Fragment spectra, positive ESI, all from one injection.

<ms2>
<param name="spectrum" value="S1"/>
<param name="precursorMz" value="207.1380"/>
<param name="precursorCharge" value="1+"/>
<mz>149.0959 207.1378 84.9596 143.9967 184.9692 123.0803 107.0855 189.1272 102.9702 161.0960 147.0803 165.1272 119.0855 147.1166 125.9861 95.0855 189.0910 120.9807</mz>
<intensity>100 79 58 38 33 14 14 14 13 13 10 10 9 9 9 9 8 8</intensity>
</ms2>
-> Fragments: 189.1272 C13H17O+, 149.0959 C10H13O+, 123.0803 C8H11O+, 107.0855 C8H11+. Composition C13H19O2+; not identified further. (p = 1.00). RT = 2.7 min

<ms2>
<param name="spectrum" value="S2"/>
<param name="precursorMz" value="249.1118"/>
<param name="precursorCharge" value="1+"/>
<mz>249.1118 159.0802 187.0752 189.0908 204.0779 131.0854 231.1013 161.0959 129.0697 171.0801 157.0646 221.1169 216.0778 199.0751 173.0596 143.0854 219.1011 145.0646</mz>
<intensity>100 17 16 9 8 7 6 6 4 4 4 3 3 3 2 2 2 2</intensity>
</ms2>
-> Fragment formulas: 189.0908 C12H13O2+, 187.0752 C12H11O2+, 159.0802 C11H11O+. Composition C14H17O4+; not identified further. (p = 1.00). RT = 3.0 min

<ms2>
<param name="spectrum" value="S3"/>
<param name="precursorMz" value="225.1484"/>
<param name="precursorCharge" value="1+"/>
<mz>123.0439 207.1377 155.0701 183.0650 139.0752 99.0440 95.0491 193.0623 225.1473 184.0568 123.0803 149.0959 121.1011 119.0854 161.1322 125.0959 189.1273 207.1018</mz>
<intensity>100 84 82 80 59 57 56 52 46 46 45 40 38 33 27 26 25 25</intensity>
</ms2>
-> Fragments: 207.1377 C13H19O2+, 155.0701 C8H11O3+, 139.0752 C8H11O2+, 123.0439 C7H7O2+, 99.0440 C5H7O2+, 95.0491 C6H7O+. Composition C13H21O3+; not identified further. (p = 0.99). RT = 2.8 min

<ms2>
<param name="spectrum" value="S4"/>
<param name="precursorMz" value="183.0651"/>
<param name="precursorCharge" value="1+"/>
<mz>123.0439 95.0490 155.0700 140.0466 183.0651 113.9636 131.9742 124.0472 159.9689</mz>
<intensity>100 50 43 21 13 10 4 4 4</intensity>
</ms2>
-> Peaks explained: 123.0439 C7H7O2+, 95.0490 C6H7O+. Level 2: Syringaldehyde | C9H10O4 | [M+H]+ | COc1cc(C=O)cc(OC)c1O. RT = 2.8 min

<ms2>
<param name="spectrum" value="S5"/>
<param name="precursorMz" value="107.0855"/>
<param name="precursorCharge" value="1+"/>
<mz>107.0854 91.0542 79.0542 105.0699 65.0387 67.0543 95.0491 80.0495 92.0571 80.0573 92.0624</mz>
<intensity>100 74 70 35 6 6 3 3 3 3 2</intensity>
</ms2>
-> Assigned ions: 91.0542 C7H7+, 79.0542 C6H7+, 65.0387 C5H5+. Composition C8H11+; not identified further. (p = 1.00). RT = 2.7 min

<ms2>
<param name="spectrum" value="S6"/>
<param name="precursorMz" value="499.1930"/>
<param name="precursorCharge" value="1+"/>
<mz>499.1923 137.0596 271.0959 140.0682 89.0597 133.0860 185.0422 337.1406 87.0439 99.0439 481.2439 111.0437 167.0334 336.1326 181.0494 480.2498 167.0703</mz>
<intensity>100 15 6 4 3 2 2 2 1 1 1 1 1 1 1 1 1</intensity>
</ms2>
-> Main product ions: 271.0959 C16H15O4+, 137.0596 C8H9O2+, 133.0860 C6H13O3+, 89.0597 C4H9O2+. Likely formula C25H32O9 ([M+Na]+, ion C25H32NaO9+). (p = 0.95). RT = 2.9 min

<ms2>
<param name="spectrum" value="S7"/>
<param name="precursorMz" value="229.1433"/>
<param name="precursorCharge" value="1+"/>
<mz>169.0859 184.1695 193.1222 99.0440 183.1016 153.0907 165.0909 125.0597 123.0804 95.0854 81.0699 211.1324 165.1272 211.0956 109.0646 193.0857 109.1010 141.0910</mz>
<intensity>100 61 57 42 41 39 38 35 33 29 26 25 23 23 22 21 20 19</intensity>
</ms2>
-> Assigned ions: 193.1222 C12H17O2+, 169.0859 C9H13O3+, 99.0440 C5H7O2+. Likely formula C12H20O4 ([M+H]+, ion C12H21O4+). (p = 0.98). RT = 2.7 min

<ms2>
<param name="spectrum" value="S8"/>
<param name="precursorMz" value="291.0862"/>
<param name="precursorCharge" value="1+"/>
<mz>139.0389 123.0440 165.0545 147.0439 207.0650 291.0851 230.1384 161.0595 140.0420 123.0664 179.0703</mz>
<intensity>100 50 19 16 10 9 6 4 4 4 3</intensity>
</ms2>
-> C15H14O6, seen as [M+H]+. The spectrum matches epicatechin, Oc1cc(O)c2c(c1)OC(c1ccc(O)c(O)c1)C(O)C2 (MSI level 2). Alternative with the same formula: 3`,4,4`,5,7-Pentahydroxyflavan (Oc1cc(O)c2c(c1)OC(c1ccc(O)c(O)c1)CC2O). RT = 2.5 min

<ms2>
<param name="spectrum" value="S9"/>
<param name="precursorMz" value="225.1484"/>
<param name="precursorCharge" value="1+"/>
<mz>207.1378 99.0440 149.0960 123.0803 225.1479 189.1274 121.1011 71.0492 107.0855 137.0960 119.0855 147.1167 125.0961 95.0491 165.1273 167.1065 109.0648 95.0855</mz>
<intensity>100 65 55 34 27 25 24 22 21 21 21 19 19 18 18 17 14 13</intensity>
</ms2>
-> Fragments: 207.1378 C13H19O2+, 99.0440 C5H7O2+. Likely formula C13H20O3 ([M+H]+, ion C13H21O3+). (p = 0.88). RT = 3.0 min

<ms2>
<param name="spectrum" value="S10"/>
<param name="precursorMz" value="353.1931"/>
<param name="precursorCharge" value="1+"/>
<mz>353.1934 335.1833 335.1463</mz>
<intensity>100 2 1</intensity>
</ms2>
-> Composition C17H30NaO6+; not identified further. (p = 0.93). RT = 2.8 min

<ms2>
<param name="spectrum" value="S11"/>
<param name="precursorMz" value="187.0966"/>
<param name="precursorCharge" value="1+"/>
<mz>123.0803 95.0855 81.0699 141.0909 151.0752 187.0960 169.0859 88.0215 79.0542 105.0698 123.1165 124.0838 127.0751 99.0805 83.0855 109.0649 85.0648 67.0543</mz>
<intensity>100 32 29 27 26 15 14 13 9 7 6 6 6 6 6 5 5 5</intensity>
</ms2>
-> Fragment formulas: 123.0803 C8H11O+, 95.0855 C7H11+, 81.0699 C6H9+. Likely formula C9H14O4 ([M+H]+, ion C9H15O4+). (p = 0.94). RT = 2.6 min

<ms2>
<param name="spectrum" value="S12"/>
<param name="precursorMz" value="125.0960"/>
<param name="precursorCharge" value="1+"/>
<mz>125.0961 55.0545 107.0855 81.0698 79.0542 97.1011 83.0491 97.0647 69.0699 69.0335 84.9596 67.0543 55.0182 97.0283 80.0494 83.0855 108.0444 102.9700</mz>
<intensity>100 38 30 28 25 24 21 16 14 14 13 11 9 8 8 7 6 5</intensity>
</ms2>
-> Fragment formulas: 107.0855 C8H11+, 81.0698 C6H9+, 79.0542 C6H7+, 55.0545 C4H7+. Composition C8H13O+; not identified further. (p = 0.99). RT = 2.9 min

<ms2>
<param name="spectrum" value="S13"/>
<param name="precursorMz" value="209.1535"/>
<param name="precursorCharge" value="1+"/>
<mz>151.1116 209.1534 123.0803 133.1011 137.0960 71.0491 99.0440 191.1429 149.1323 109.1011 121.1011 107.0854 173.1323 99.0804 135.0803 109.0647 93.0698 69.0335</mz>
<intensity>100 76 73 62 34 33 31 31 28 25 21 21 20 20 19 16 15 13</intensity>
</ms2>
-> Composition C13H21O2+; not identified further. (p = 1.00). RT = 3.2 min

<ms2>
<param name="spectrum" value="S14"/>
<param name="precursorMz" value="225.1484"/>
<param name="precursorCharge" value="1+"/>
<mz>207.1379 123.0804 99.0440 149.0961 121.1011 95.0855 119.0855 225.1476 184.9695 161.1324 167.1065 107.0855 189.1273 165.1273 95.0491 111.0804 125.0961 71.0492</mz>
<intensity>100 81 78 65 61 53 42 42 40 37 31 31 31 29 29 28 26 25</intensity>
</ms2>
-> Fragment formulas: 207.1379 C13H19O2+, 123.0804 C8H11O+, 99.0440 C5H7O2+. Composition C13H21O3+; not identified further. (p = 1.00). RT = 2.6 min

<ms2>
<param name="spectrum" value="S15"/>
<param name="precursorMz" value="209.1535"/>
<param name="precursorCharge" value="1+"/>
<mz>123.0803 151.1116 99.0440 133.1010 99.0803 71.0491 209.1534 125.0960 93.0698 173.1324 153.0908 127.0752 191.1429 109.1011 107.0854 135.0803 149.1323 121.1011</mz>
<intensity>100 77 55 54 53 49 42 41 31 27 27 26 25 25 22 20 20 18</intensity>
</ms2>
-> Fragments: 151.1116 C10H15O+, 123.0803 C8H11O+, 99.0440 C5H7O2+. Composition C13H21O2+; not identified further. (p = 1.00). RT = 3.1 min

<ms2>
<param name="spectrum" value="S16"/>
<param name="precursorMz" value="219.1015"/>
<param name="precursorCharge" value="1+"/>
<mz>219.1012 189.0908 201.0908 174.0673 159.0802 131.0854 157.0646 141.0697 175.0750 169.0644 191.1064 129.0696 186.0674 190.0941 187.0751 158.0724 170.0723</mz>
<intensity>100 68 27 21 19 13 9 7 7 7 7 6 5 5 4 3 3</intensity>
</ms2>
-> Fragment formulas: 201.0908 C13H13O2+, 189.0908 C12H13O2+, 159.0802 C11H11O+. Composition C13H15O3+; not identified further. (p = 1.00). RT = 3.0 min

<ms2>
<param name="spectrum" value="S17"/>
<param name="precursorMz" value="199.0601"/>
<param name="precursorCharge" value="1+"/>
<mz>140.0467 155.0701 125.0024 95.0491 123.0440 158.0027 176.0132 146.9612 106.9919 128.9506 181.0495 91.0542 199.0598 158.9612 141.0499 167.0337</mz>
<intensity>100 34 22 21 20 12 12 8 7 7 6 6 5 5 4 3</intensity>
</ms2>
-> Fragments: 155.0701 C8H11O3+, 123.0440 C7H7O2+, 95.0491 C6H7O+. Likely formula C9H10O5 ([M+H]+, ion C9H11O5+). (p = 1.00). RT = 3.3 min.
Chance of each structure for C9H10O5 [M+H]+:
- Syringic acid, COc1cc(C(=O)O)cc(OC)c1O, p=30%
- 3-Hydroxy-4,5-dimethoxybenzoic acid, COc1cc(C(=O)O)cc(O)c1OC, p=24%
- something else, p=46%

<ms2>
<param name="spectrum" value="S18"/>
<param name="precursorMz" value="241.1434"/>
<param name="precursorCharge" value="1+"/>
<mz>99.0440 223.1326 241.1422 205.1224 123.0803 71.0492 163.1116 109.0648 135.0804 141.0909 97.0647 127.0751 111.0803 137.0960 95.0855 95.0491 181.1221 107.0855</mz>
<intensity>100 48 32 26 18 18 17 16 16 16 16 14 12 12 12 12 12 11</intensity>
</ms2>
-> Fragments: 223.1326 C13H19O3+, 205.1224 C13H17O2+, 163.1116 C11H15O+, 123.0803 C8H11O+, 99.0440 C5H7O2+, 71.0492 C4H7O+. Composition C13H21O4+; not identified further. (p = 0.99). RT = 2.7 min

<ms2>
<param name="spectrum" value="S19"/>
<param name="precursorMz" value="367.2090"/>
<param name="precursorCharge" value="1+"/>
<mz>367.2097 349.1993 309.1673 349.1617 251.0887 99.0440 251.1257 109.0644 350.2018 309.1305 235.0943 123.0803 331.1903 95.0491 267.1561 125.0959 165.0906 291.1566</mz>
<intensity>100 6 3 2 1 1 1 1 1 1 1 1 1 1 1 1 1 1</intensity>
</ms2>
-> Fragment formulas: 349.1993 C18H30NaO5+, 309.1673 C15H26NaO5+, 251.0887 C11H16NaO5+, 99.0440 C5H7O2+. Likely formula C18H32O6 ([M+Na]+, ion C18H32NaO6+). (p = 0.94). RT = 3.4 min

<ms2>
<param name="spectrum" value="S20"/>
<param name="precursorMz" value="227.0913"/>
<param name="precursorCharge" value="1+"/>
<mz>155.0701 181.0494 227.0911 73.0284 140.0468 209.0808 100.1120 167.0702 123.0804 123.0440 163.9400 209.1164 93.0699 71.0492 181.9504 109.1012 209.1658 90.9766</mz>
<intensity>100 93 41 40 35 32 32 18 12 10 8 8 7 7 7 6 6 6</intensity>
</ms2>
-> Fragments: 181.0494 C9H9O4+, 155.0701 C8H11O3+, 73.0284 C3H5O2+. Likely formula C11H14O5 ([M+H]+, ion C11H15O5+). (p = 0.96). RT = 2.5 min.
Chance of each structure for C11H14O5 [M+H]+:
- COc1cc(C(=O)CCO)cc(OC)c1O, p=44%
- COc1cc(C(=O)CCO)cc(CO)c1O, p=3%
- something else, p=53%

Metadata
Source given for the study: built environment
Instrument: Q Exactive
Preparation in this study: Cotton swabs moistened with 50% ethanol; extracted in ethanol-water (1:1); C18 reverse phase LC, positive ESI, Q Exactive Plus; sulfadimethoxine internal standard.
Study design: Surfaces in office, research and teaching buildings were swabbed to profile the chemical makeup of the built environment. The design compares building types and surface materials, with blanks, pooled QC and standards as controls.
Extract: 50% ethanol
Material: metal surface swab
Surface location: WomensRestroom_DoorHandle
Method: C18 positive ESI Q Exactive Plus
Setting: office building
Data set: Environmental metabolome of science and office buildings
